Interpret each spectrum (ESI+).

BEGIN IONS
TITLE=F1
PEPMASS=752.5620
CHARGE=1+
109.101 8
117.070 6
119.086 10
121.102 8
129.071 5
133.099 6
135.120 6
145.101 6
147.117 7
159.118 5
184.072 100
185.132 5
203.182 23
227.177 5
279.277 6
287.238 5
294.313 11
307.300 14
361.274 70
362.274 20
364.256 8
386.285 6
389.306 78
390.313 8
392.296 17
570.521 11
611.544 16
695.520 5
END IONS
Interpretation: Composition C43H79NO7P+; not identified further. Elutes at 9.2 min.
Annotated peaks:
  109.101: C8H13+
  117.070: C9H9+
  119.086: C9H11+
  121.102: C9H13+
  145.101: C11H13+
  147.117: C11H15+
  184.072: C5H15NO4P+
  185.132: C14H17+
  287.238: C20H31O+
  307.300: C21H39O+
  361.274: C23H37O3+
  386.285: C28H36N+
  570.521: C38H68NO2+

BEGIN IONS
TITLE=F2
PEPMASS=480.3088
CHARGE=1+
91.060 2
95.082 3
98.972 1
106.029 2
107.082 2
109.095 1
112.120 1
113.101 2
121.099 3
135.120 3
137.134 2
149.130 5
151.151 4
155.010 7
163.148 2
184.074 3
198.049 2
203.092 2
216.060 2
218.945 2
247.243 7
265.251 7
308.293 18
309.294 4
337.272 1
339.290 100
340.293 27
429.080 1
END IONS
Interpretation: Fragments are those of a lysophosphatidylethanolamine. Mass fits LPE 18:1, C23H46NO7P, as [M+H]+. The chain is known only by its carbons and double bonds. Elutes at 6.7 min.
Annotated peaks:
  155.010: C3H8O5P+
  265.251: C18H33O+
  308.293: C20H38NO+
  339.290: C21H39O3+

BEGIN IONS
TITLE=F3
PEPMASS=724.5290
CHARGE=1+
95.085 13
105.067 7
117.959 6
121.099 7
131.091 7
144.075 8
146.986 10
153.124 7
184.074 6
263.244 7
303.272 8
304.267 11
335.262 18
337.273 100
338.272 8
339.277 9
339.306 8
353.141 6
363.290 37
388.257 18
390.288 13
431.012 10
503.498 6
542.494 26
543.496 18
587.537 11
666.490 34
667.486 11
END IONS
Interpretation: Composition C41H75NO7P+; not identified further. Likely class: Glycerophospholipids. Elutes at 8.9 min.
Annotated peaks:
  95.085: C7H11+
  184.074: C12H10NO+
  337.273: C21H37O3+
  339.306: C25H39+
  363.290: C23H39O3+
  542.494: C36H64NO2+
  587.537: C39H71O3+

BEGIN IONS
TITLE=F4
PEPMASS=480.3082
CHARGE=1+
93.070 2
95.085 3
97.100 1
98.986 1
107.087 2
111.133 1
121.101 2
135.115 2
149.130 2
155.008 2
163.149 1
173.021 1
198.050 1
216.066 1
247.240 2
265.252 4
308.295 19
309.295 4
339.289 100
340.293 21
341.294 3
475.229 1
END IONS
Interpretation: LPE 18:1, C23H46NO7P, [M+H]+; lysophosphatidylethanolamine by its class-specific fragments. Double-bond position and branching are not determined. Elutes at 6.6 min.
Annotated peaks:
  308.295: C20H38NO+
  339.289: C21H39O3+

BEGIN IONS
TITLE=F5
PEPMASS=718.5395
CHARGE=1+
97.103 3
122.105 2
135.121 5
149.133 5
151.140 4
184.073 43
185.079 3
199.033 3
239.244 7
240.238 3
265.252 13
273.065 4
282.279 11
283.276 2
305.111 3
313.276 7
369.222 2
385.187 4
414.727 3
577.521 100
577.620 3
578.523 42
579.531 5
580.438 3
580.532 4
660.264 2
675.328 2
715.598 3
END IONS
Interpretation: Composition C39H77NO8P+; not identified further. Elutes at 8.2 min.
Annotated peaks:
  149.133: C11H17+
  184.073: C5H15NO4P+
  265.252: C18H33O+
  282.279: C18H36NO+
  577.521: C37H69O4+
  579.531: C37H71O4+

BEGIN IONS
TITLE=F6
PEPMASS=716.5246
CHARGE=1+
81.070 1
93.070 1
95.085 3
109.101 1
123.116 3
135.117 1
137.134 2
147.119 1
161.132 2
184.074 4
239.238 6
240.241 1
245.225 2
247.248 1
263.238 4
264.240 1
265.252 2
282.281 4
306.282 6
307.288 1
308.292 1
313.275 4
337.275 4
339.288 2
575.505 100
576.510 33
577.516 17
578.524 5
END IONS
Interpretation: Level 3: PE 34:2 | C39H74NO8P | [M+H]+. Elutes at 9.1 min.
Annotated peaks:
  239.238: C16H31O+
  575.505: C37H67O4+

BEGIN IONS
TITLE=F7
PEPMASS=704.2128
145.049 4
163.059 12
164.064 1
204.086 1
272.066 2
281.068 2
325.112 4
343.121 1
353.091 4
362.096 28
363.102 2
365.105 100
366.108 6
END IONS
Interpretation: Unassigned. Elutes at 0.4 min.

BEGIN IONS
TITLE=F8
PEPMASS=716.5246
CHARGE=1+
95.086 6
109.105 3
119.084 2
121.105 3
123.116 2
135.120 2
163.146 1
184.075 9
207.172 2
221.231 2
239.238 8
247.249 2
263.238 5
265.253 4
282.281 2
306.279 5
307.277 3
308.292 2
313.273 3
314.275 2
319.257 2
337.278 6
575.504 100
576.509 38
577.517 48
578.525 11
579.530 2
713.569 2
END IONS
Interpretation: Composition C39H75NO8P+; not identified further. Elutes at 9.1 min.
Annotated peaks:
  95.086: C7H11+
  184.075: C12H10NO+
  239.238: C16H31O+
  263.238: C18H31O+
  265.253: C18H33O+
  306.279: C20H36NO+
  575.504: C37H67O4+
  577.517: C37H69O4+

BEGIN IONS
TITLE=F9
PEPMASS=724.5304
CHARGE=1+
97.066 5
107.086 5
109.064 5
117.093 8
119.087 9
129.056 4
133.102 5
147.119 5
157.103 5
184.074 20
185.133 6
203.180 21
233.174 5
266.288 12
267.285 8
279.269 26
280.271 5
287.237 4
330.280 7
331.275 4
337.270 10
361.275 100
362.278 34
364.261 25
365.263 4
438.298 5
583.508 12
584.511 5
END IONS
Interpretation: Composition C41H75NO7P+; not identified further. Elutes at 9.2 min.
Annotated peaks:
  107.086: C8H11+
  184.074: C5H15NO4P+
  185.133: C14H17+
  203.180: C15H23+
  233.174: C12H25O4+
  279.269: C19H35O+
  287.237: C20H31O+
  330.280: C22H36NO+
  361.275: C23H37O3+
  438.298: C21H45NO6P+
  583.508: C39H67O3+

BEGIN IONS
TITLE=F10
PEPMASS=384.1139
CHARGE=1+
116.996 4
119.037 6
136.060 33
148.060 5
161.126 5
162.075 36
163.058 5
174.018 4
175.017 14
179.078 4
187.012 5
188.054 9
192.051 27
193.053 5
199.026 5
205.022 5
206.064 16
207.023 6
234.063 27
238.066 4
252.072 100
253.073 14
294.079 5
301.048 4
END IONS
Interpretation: Formula C14H17N5O8, ion [M+H]+. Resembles S-N6-succinyladenosine (O=C(O)CC(Nc1ncnc2c1ncn2C1OC(CO)C(O)C1O)C(=O)O) but not peak for peak; possibly an isomer. Compound class: Nucleosides, nucleotides, and analogues > Purine nucleosides. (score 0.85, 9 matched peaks). Elutes at 0.6 min.
Annotated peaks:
  136.060: C4H10NO4+
  148.060: C5H10NO4+
  162.075: C6H12NO4+
  188.054: C7H10NO5+
  234.063: C9H8N5O3+
  252.072: C9H10N5O4+

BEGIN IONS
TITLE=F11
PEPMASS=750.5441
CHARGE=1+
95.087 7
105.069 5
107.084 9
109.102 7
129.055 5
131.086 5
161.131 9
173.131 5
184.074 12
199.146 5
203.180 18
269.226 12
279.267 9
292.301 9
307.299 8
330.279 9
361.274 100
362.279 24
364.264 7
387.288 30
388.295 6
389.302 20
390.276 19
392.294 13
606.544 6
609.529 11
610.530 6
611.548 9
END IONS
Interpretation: Composition C43H77NO7P+; not identified further. Likely class: Glycerophospholipids. Elutes at 9.4 min.
Annotated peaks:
  105.069: C8H9+
  129.055: C6H9O3+
  131.086: C10H11+
  161.131: C12H17+
  184.074: C5H15NO4P+
  203.180: C15H23+
  269.226: C20H29+
  279.267: C19H35O+
  292.301: C20H38N+
  307.299: C21H39O+
  330.279: C22H36NO+
  361.274: C23H37O3+
  364.264: C25H34NO+
  387.288: C25H39O3+
  388.295: C21H43NO3P+
  389.302: C25H41O3+
  390.276: C20H41NO4P+
  392.294: C27H38NO+
  606.544: C38H72NO4+

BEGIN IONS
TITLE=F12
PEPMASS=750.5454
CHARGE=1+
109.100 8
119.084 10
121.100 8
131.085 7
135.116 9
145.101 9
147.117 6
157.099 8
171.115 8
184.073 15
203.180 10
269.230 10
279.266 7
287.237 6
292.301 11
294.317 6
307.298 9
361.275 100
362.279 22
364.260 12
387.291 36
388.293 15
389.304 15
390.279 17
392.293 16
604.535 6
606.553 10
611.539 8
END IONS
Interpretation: Composition C43H77NO7P+; not identified further. Likely class: Glycerophospholipids. Elutes at 9.5 min.
Annotated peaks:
  109.100: C8H13+
  121.100: C9H13+
  131.085: C10H11+
  135.116: C10H15+
  145.101: C11H13+
  147.117: C11H15+
  184.073: C5H15NO4P+
  203.180: C15H23+
  287.237: C20H31O+
  292.301: C20H38N+
  307.298: C21H39O+
  361.275: C26H35N+•
  364.260: C18H39NO4P+
  389.304: C25H41O3+
  390.279: C27H36NO+
  611.539: C41H71O3+

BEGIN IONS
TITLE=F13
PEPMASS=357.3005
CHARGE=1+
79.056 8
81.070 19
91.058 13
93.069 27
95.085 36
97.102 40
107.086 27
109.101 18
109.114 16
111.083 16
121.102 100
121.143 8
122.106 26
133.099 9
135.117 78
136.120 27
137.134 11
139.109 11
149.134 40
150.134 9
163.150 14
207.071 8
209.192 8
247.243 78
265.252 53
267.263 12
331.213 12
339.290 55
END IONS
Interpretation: Tentative: MG 18:1 (C21H40O4, [M+H]+). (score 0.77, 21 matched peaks). Elutes at 8.0 min.
Annotated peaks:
  81.070: C6H9+
  93.069: C7H9+
  95.085: C7H11+
  97.102: C7H13+
  107.086: C8H11+
  109.101: C8H13+
  121.102: C9H13+
  135.117: C10H15+
  247.243: C18H31+
  265.252: C18H33O+ (C3H8O3 lost)
  339.290: C21H39O3+ (H2O lost)

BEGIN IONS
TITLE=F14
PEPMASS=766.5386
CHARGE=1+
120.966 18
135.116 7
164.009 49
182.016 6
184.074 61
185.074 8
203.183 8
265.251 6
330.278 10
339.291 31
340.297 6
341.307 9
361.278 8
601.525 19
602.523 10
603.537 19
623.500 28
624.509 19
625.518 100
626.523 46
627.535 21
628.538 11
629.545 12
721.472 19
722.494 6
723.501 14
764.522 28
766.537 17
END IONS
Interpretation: Composition C43H77NO8P+; not identified further. Elutes at 9.2 min.
Annotated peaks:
  135.116: C10H15+
  184.074: C5H15NO4P+
  265.251: C18H33O+
  330.278: C22H36NO+
  339.291: C24H37N+•
  602.523: C35H73NO4P+
  603.537: C42H69NO+•
  624.509: C37H71NO4P+
  625.518: C41H69O4+
  627.535: C41H71O4+
  629.545: C41H73O4+
  766.537: precursor

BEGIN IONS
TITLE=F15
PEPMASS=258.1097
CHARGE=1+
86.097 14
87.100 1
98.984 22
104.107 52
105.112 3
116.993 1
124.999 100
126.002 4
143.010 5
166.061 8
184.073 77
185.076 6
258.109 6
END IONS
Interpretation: Putatively Glycero-3-phosphocholine (C8H20NO6P, [M+H]+): C[N+](C)(C)CCOP(=O)([O-])OCC(O)CO. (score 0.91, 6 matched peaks). Elutes at 0.3 min.
Annotated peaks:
  86.097: C5H12N+
  98.984: H4O4P+
  104.107: C5H14NO+ choline
  124.999: C2H6O4P+
  184.073: C5H15NO4P+ phosphocholine head group
  258.109: precursor

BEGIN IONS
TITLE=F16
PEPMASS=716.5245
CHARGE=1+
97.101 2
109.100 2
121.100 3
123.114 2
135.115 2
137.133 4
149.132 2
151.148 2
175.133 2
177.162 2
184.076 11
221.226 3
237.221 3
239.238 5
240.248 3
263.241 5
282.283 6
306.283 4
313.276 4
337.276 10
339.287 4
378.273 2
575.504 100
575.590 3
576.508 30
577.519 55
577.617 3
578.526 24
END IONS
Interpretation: Composition C39H75NO8P+; not identified further. Elutes at 9.0 min.
Annotated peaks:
  137.133: C10H17+
  184.076: C12H10NO+
  239.238: C16H31O+
  575.504: C37H67O4+
  577.519: C37H69O4+

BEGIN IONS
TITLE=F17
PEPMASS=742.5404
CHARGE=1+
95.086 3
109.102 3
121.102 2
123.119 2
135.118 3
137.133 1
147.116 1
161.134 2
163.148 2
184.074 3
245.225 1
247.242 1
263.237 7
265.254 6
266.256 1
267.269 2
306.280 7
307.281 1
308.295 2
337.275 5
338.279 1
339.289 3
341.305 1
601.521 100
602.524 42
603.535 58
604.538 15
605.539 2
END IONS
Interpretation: [M+H]+ of PE 36:3, C41H76NO8P (rule-based lipid annotation). Elutes at 9.2 min.
Annotated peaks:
  263.237: C18H31O+
  306.280: C20H36NO+
  337.275: C21H37O3+
  601.521: C39H69O4+
  603.535: C39H71O4+

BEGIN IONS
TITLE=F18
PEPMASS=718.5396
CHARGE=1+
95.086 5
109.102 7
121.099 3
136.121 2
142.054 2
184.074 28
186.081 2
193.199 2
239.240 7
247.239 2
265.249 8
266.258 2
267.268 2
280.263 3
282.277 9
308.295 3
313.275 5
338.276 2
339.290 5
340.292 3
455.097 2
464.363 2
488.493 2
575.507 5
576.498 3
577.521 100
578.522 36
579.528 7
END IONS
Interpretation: Composition C39H77NO8P+; not identified further. Likely class: Glycerophospholipids. Elutes at 8.9 min.
Annotated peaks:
  95.086: C7H11+
  109.102: C8H13+
  184.074: C5H15NO4P+
  282.277: C18H36NO+
  339.290: C21H39O3+
  577.521: C37H69O4+

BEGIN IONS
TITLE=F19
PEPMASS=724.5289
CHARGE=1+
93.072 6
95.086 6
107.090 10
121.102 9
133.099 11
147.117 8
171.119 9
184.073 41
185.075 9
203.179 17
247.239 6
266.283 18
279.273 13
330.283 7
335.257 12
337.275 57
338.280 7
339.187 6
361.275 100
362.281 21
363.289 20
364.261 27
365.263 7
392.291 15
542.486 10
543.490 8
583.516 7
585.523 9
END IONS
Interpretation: Composition C41H75NO7P+; not identified further. Likely class: Glycerophospholipids. Elutes at 9.1 min.
Annotated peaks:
  95.086: C7H11+
  147.117: C11H15+
  184.073: C5H15NO4P+
  203.179: C15H23+
  266.283: C18H36N+
  335.257: C21H35O3+
  361.275: C23H37O3+
  363.289: C23H39O3+
  392.291: C20H43NO4P+
  585.523: C39H69O3+

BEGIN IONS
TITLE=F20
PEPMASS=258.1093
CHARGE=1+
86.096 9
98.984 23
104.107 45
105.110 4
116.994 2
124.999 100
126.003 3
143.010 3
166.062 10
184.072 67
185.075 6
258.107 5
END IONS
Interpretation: [M+H]+ of Glycero-3-phosphocholine (C8H20NO6P); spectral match. C[N+](C)(C)CCOP(=O)([O-])OCC(O)CO. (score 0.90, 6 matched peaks). Elutes at 0.3 min.
Annotated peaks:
  86.096: C5H12N+
  98.984: H4O4P+
  104.107: C5H14NO+ choline
  124.999: C2H6O4P+
  166.062: C5H13NO3P+ (*P(=O)([O-])OCC[N+](C)(C)C)
  184.072: C5H15NO4P+ phosphocholine head group
  258.107: precursor

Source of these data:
Organism: Homo sapiens
Instrument: maXis
This injection: method: positive ESI, C18 RP-UPLC, maXis Impact, 10 uL injection; clinical group: healthy; extract: methanol-water (4:1); material: breast milk
MassIVE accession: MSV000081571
